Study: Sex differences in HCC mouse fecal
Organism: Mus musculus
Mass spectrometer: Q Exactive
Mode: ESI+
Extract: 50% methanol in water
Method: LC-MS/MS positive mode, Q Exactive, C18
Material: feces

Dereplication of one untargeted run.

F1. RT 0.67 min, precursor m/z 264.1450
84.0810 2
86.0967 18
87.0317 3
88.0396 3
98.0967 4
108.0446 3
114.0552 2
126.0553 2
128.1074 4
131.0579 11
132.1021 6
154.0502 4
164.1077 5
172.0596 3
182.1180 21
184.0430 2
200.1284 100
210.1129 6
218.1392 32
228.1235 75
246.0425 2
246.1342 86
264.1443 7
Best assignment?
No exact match. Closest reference: a known compound, CC(C)CC(NC(C=O)C(O)C(O)C(O)CO)C(=O)O ([M+H]+ 294.1547), shifted by -30.0106 (-CH2O). 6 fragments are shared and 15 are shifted. Likely C11H21NO6, observed as [M+H]+. The scaffold is a hypothesis.
Annotated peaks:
- 264.1443: C11H22NO6+ precursor
- 246.1342: C11H20NO5+ (H2O lost)
- 228.1235: C11H18NO4+ (2 H2O lost)
- 218.1392: C10H20NO4+ (CH2O2 lost)
- 210.1129: C11H16NO3+ (3 H2O lost)
- 200.1284: C10H18NO3+ (CH2O2 + H2O lost)
- 182.1180: C10H16NO2+ (CH6O4 lost)
- 164.1077: C10H14NO+
- 132.1021: C6H14NO2+
- 128.1074: C7H14NO+
- 126.0553: C6H8NO2+
- 114.0552: C5H8NO2+
- 98.0967: C6H12N+
- 88.0396: C3H6NO2+
- 86.0967: C5H12N+

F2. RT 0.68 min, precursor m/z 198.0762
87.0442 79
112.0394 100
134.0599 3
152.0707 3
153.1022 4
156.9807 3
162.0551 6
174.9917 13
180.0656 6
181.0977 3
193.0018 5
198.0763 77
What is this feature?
Ion C9H12NO4+, likely [M+H]+ of C9H11NO4; structure open.
Annotated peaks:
- 198.0763: C9H12NO4+ precursor
- 180.0656: C9H10NO3+ (H2O lost)
- 162.0551: C9H8NO2+ (2 H2O lost)
- 112.0394: C5H6NO2+ (C4H6O2 lost)
- 87.0442: C4H7O2+

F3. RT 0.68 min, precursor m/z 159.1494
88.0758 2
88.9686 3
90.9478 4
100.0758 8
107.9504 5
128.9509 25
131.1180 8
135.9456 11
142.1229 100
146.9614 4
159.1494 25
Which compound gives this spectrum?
Ion C8H19N2O+, likely [M+H]+ of C8H18N2O; structure open.
Ranked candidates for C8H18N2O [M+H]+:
- 31% putrescine-C4:0, CCCC(=O)NCCCCN
- 5% N-isobutyrylputrescine, CC(C)C(=O)NCCCCN
- 4% N-(2-aminoethyl)hexanamide, CCCCCC(=O)NCCN
- 60% something else
Annotated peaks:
- 159.1494: C8H19N2O+ precursor
- 142.1229: C8H16NO+ (NH3 lost)
- 131.1180: C6H15N2O+ (C2H4 lost)
- 100.0758: C5H10NO+ (C3H9N lost)

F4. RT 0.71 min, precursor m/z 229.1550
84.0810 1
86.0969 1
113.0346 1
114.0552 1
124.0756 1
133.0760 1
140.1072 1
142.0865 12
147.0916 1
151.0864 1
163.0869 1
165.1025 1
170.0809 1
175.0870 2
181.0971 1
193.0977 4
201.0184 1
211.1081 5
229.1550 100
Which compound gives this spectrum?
Ion formula C11H21N2O3+; adduct and structure open.
Annotated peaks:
- 229.1550: C11H21N2O3+ precursor
- 181.0971: C9H13N2O2+ (C2H8O lost)
- 170.0809: C8H12NO3+ (C3H9N lost)
- 165.1025: C9H13N2O+ (C2H8O2 lost)
- 163.0869: C9H11N2O+ (C2H10O2 lost)
- 151.0864: C8H11N2O+ (C3H10O2 lost)
- 147.0916: C9H11N2+ (C2H10O3 lost)
- 142.0865: C7H12NO2+ (C4H9NO lost)
- 140.1072: C8H14NO+ (C3H7NO2 lost)
- 133.0760: C8H9N2+ (C3H12O3 lost)
- 124.0756: C7H10NO+
- 114.0552: C5H8NO2+
- 113.0346: C4H5N2O2+
- 86.0969: C5H12N+
- 84.0810: C5H10N+

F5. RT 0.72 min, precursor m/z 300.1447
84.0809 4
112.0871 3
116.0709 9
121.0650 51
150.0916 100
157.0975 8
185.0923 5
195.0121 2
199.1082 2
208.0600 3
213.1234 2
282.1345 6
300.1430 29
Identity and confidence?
Ion C14H22NO6+, likely [M+H]+ of C14H21NO6; structure open.
Ranked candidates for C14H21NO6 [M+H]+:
- 7% OCC1OC(O)(CNCCc2ccc(O)cc2)C(O)C1O (in silico)
- 7% O=C(CNCCc1ccc(O)cc1)C(O)C(O)C(O)CO (in silico)
- 86% something else
Annotated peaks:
- 300.1430: C14H22NO6+ precursor
- 282.1345: C14H20NO5+ (H2O lost)
- 150.0916: C9H12NO+
- 121.0650: C8H9O+
- 116.0709: C5H10NO2+

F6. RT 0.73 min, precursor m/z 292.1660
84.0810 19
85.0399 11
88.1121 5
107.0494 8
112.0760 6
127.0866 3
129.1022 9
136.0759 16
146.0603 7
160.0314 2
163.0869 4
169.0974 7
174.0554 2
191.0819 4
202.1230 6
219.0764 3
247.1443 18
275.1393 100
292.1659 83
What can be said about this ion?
Ion formula C15H22N3O3+; adduct and structure open. Class: Carboxylic acids and derivatives.
Annotated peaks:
- 292.1659: C15H22N3O3+ precursor
- 275.1393: C15H19N2O3+ (NH3 lost)
- 247.1443: C14H19N2O2+ (CH3NO lost)
- 202.1230: C13H16NO+ (C2H6N2O2 lost)
- 191.0819: C10H11N2O2+
- 169.0974: C8H13N2O2+
- 146.0603: C9H8NO+
- 136.0759: C8H10NO+
- 129.1022: C6H13N2O+
- 112.0760: C6H10NO+
- 107.0494: C7H7O+
- 88.1121: C5H14N+
- 85.0399: C3H5N2O+
- 84.0810: C5H10N+

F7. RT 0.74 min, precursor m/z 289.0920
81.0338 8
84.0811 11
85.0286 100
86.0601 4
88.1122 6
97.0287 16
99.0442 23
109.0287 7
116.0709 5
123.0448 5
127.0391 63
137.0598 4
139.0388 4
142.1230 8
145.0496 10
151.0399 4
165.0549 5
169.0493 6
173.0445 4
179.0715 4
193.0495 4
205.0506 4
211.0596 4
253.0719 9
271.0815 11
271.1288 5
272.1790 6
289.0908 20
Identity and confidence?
Ion C12H17O8+; neutral C12H16O8, RDBE 5; structure open.
Annotated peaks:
- 289.0908: C12H17O8+ precursor
- 271.0815: C12H15O7+ (H2O lost)
- 253.0719: C12H13O6+ (2 H2O lost)
- 211.0596: C10H11O5+ (C2H6O3 lost)
- 179.0715: C10H11O3+
- 169.0493: C8H9O4+
- 165.0549: C9H9O3+
- 151.0399: C8H7O3+
- 145.0496: C6H9O4+
- 139.0388: C7H7O3+
- 137.0598: C8H9O2+
- 127.0391: C6H7O3+
- 123.0448: C7H7O2+
- 109.0287: C6H5O2+
- 99.0442: C5H7O2+
- 97.0287: C5H5O2+
- 85.0286: C4H5O2+
- 81.0338: C5H5O+

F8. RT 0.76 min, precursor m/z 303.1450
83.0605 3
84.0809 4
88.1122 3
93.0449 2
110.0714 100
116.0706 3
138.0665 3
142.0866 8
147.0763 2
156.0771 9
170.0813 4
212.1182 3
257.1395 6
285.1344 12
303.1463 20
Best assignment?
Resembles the [M+H]+ spectrum of a known compound (O=C(Cc1ccccc1)NC(Cc1cnc[nH]1)C(=O)O, m/z 274.1186); the precursor differs by +CH3N. 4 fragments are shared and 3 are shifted. Formula C15H18N4O3, [M+H]+. The link is tentative.
Annotated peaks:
- 303.1463: C15H19N4O3+ precursor
- 285.1344: C15H17N4O2+ (H2O lost)
- 257.1395: C14H17N4O+ (CH2O2 lost)
- 156.0771: C6H10N3O2+
- 110.0714: C5H8N3+
- 93.0449: C5H5N2+
- 83.0605: C4H7N2+

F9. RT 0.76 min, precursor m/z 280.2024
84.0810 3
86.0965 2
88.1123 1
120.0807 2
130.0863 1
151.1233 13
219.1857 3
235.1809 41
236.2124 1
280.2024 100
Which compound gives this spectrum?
Ion formula C15H26N3O2+; adduct and structure open.
Annotated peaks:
- 280.2024: C15H26N3O2+ precursor
- 235.1809: C14H23N2O+ (CH3NO lost)
- 219.1857: C14H23N2+ (CH3NO2 lost)
- 151.1233: C9H15N2+
- 120.0807: C8H10N+
- 84.0810: C5H10N+

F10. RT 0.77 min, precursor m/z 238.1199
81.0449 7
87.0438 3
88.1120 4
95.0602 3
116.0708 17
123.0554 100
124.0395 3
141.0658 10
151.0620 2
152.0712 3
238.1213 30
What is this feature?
Ion C11H16N3O3+, likely [M+H]+ of C11H15N3O3; structure open.
Ranked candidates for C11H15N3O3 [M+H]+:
- 21% O=C(O)C1CCCN1C(=O)CCc1c[nH]cn1 (in silico)
- 79% something else
Annotated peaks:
- 238.1213: C11H16N3O3+ precursor
- 141.0658: C6H9N2O2+ (C5H7NO lost)
- 123.0554: C6H7N2O+
- 116.0708: C5H10NO2+
- 81.0449: C4H5N2+

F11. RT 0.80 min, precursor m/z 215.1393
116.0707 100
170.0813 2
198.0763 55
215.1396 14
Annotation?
Ion formula C10H19N2O3+; adduct and structure open. Class: Carboxylic acids and derivatives.
Ranked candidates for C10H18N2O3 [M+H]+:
- 26% Valylproline, CC(C)C(N)C(=O)N1CCCC1C(=O)O
- 74% something else
Annotated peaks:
- 215.1396: C10H19N2O3+ precursor
- 116.0707: C5H10NO2+ (C5H9NO lost)

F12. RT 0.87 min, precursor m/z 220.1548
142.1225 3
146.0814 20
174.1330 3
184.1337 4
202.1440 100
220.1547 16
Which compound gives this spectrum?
Ion C10H22NO4+, likely [M+H]+ of C10H21NO4; structure open.
Annotated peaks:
- 220.1547: C10H22NO4+ precursor
- 202.1440: C10H20NO3+ (H2O lost)
- 146.0814: C6H12NO3+ (C4H10O lost)

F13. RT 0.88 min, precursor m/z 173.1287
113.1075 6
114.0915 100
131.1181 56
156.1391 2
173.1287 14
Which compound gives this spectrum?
Ion formula C8H17N2O2+; adduct and structure open. Class: Carboxylic acids and derivatives.
Annotated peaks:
- 173.1287: C8H17N2O2+ precursor
- 131.1181: C6H15N2O+ (C2H2O lost)
- 114.0915: C6H12NO+ (C2H5NO lost)
- 113.1075: C6H13N2+ (C2H4O2 lost)

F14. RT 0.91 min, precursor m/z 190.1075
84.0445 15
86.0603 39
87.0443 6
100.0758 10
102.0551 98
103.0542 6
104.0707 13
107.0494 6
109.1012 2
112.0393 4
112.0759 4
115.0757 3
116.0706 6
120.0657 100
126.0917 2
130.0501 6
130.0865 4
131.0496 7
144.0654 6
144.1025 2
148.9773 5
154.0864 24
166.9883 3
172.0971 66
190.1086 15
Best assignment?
Ion formula C8H16NO4+; adduct and structure open. Class: Carboxylic acids and derivatives.
Annotated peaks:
- 190.1086: C8H16NO4+ precursor
- 172.0971: C8H14NO3+ (H2O lost)
- 154.0864: C8H12NO2+ (2 H2O lost)
- 144.0654: C6H10NO3+ (C2H6O lost)
- 130.0501: C5H8NO3+ (C3H8O lost)
- 120.0657: C4H10NO3+ (C4H6O lost)
- 116.0706: C5H10NO2+ (C3H6O2 lost)
- 112.0759: C6H10NO+ (C2H6O3 lost)
- 107.0494: C7H7O+ (CH9NO3 lost)
- 104.0707: C4H10NO2+ (C4H6O2 lost)
- 102.0551: C4H8NO2+ (C4H8O2 lost)
- 100.0758: C5H10NO+ (C3H6O3 lost)
- 87.0443: C4H7O2+
- 86.0603: C4H8NO+
- 84.0445: C4H6NO+

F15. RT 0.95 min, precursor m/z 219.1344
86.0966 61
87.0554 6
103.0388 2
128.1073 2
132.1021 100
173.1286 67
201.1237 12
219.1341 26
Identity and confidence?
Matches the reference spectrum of Serylleucine. Formula C9H18N2O4, ion [M+H]+, structure CC(C)CC(NC(=O)C(N)CO)C(=O)O. A positional isomer or stereoisomer could give the same spectrum.
Annotated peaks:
- 219.1341: C9H19N2O4+ precursor
- 201.1237: C9H17N2O3+ (H2O lost)
- 173.1286: C8H17N2O2+ (CH2O2 lost)
- 132.1021: C6H14NO2+ (C3H5NO2 lost)
- 87.0554: C3H7N2O+
- 86.0966: C5H12N+

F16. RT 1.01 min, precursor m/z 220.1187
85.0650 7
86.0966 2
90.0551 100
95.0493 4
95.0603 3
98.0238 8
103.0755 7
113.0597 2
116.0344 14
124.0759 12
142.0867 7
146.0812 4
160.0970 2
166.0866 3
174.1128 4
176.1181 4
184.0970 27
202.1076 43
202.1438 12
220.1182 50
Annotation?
[M+H]+ of pantothenic acid (C9H17NO5); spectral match. CC(C)(CO)C(O)C(=O)NCCC(=O)O Isomers are not excluded.
Annotated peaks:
- 220.1182: C9H18NO5+ precursor
- 202.1076: C9H16NO4+ (H2O lost)
- 184.0970: C9H14NO3+ (2 H2O lost)
- 174.1128: C8H16NO3+ (CH2O2 lost)
- 166.0866: C9H12NO2+ (3 H2O lost)
- 160.0970: C7H14NO3+ (C2H4O2 lost)
- 142.0867: C7H12NO2+ (C2H6O3 lost)
- 124.0759: C7H10NO+ (C2H8O4 lost)
- 116.0344: C4H6NO3+
- 113.0597: C6H9O2+
- 103.0755: C5H11O2+
- 98.0238: C4H4NO2+
- 95.0493: C6H7O+
- 90.0551: C3H8NO2+
- 86.0966: C5H12N+
- 85.0650: C5H9O+

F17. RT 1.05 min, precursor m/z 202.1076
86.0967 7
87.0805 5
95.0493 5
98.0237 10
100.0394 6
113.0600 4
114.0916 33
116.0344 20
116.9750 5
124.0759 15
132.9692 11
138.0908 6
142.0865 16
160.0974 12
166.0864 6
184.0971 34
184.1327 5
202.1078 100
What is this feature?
Ion formula C9H16NO4+; adduct and structure open.
Annotated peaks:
- 202.1078: C9H16NO4+ precursor
- 184.0971: C9H14NO3+ (H2O lost)
- 166.0864: C9H12NO2+ (2 H2O lost)
- 160.0974: C7H14NO3+ (C2H2O lost)
- 142.0865: C7H12NO2+ (C2H4O2 lost)
- 138.0908: C8H12NO+ (CH2O2 + H2O lost)
- 124.0759: C7H10NO+ (C2H6O3 lost)
- 116.0344: C4H6NO3+ (C5H10O lost)
- 114.0916: C6H12NO+ (C3H4O3 lost)
- 113.0600: C6H9O2+ (C3H7NO2 lost)
- 100.0394: C4H6NO2+
- 98.0237: C4H4NO2+
- 95.0493: C6H7O+
- 87.0805: C5H11O+
- 86.0967: C5H12N+

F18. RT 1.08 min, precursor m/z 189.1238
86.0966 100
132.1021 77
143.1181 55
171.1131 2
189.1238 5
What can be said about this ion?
Ion C8H17N2O3+, likely [M+H]+ of C8H16N2O3; structure open. Class: Carboxylic acids and derivatives.
Ranked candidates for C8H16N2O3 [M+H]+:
- 16% Gly-Ile, CCC(C)C(NC(=O)CN)C(=O)O
- 12% Gly-Leu, CC(C)CC(NC(=O)CN)C(=O)O
- 72% something else
Annotated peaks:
- 189.1238: C8H17N2O3+ precursor
- 143.1181: C7H15N2O+ (CH2O2 lost)
- 132.1021: C6H14NO2+ (C2H3NO lost)
- 86.0966: C5H12N+

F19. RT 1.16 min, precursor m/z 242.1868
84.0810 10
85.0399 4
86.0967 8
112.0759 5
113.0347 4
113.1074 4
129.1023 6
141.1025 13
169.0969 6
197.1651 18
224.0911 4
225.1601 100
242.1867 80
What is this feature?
Ion C12H24N3O2+, likely [M+H]+ of C12H23N3O2; structure open.
Ranked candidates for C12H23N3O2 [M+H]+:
- 40% 3-(4-aminobutyl)-6-(2-methylpropyl)piperazine-2,5-dione, CC(C)CC1NC(=O)C(CCCCN)NC1=O
- 10% 3-(4-aminobutyl)-6-[(2S)-butan-2-yl]piperazine-2,5-dione, CCC(C)C1NC(=O)C(CCCCN)NC1=O (in silico)
- 50% something else
Annotated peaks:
- 242.1867: C12H24N3O2+ precursor
- 225.1601: C12H21N2O2+ (NH3 lost)
- 197.1651: C11H21N2O+ (CH3NO lost)
- 169.0969: C8H13N2O2+ (C4H11N lost)
- 141.1025: C7H13N2O+
- 129.1023: C6H13N2O+
- 112.0759: C6H10NO+
- 86.0967: C5H12N+
- 84.0810: C5H10N+

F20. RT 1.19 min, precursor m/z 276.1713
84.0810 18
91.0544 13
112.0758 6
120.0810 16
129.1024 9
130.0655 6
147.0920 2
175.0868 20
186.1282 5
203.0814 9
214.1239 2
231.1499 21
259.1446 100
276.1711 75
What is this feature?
Ion formula C15H22N3O2+; adduct and structure open. Class: Carboxylic acids and derivatives.
Ranked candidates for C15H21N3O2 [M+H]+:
- 41% 3-(4-aminobutyl)-6-benzylpiperazine-2,5-dione, NCCCCC1NC(=O)C(Cc2ccccc2)NC1=O
- 59% something else
Annotated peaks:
- 276.1711: C15H22N3O2+ precursor
- 259.1446: C15H19N2O2+ (NH3 lost)
- 231.1499: C14H19N2O+ (CH3NO lost)
- 203.0814: C11H11N2O2+ (C4H11N lost)
- 186.1282: C13H16N+ (C2H6N2O2 lost)
- 175.0868: C10H11N2O+
- 130.0655: C9H8N+
- 129.1024: C6H13N2O+
- 120.0810: C8H10N+
- 112.0758: C6H10NO+
- 91.0544: C7H7+
- 84.0810: C5H10N+

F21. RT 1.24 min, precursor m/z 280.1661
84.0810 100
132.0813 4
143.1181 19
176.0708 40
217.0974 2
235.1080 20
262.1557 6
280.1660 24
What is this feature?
Ion formula C14H22N3O3+; adduct and structure open.
Annotated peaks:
- 280.1660: C14H22N3O3+ precursor
- 262.1557: C14H20N3O2+ (H2O lost)
- 235.1080: C12H15N2O3+ (C2H7N lost)
- 176.0708: C10H10NO2+
- 143.1181: C7H15N2O+
- 132.0813: C9H10N+
- 84.0810: C5H10N+

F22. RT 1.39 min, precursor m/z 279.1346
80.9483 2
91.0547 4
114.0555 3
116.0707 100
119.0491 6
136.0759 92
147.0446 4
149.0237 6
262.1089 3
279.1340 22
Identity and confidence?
[M+H]+, C14H18N2O4, NC(Cc1ccc(O)cc1)C(=O)N1CCCC1C(=O)O, tyrosyl-proline [level 2].
Annotated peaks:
- 279.1340: C14H19N2O4+ precursor
- 262.1089: C14H16NO4+ (NH3 lost)
- 147.0446: C9H7O2+
- 136.0759: C8H10NO+ tyrosine immonium
- 119.0491: C8H7O+
- 116.0707: C5H10NO2+
- 114.0555: C5H8NO2+
- 91.0547: C7H7+ benzyl/tropylium
